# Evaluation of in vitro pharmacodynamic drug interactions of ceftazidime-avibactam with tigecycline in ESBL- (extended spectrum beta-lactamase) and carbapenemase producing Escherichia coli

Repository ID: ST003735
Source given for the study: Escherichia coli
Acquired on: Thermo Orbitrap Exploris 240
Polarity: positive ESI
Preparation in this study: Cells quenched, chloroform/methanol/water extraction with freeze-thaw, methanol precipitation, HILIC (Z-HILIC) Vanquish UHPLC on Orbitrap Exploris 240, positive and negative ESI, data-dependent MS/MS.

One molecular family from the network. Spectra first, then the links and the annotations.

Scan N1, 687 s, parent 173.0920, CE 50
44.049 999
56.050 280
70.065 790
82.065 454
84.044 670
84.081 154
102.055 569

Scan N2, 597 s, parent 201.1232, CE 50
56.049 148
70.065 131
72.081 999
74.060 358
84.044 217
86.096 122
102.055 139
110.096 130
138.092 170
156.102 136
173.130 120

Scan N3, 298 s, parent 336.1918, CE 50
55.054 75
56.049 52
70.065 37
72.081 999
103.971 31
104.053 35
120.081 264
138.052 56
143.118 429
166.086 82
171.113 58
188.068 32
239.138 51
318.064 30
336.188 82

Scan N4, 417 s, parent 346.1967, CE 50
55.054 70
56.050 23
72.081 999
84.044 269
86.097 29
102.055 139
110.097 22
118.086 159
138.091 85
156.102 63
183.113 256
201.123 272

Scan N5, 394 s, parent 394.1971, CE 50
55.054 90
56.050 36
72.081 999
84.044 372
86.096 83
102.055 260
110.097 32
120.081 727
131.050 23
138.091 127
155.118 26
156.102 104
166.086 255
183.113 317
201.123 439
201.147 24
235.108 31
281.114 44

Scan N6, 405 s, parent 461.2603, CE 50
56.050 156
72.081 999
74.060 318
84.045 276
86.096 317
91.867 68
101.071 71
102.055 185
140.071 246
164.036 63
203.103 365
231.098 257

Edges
N5 = N4 +C4 (48.000)
N5 = N3 +C2H2O2 (58.005)
N4 = N2 +C6H11NO3 (145.074)
N2 = N1 +C2H4 (28.031)
N6 = N2 +C11H20N2O5 (260.137)

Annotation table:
N5: C19H27N3O6, seen as [M+H]+. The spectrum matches Glu-Val-Phe, CC(C)C(NC(=O)C(N)CCC(=O)O)C(=O)NC(Cc1ccccc1)C(=O)O (MSI level 2).
N4: Ion C15H28N3O6+, likely [M+H]+ of C15H27N3O6; structure open.
N3: Propagated from N5 (-C2H2O2): C17H25N3O4 as [M+H]+.
N2: The ion is C9H17N2O3+.
N1: Ion C7H13N2O3+, likely [M+H]+ of C7H12N2O3; structure open. Estimated probability 0.89.
N6: The ion is C20H37N4O8+.
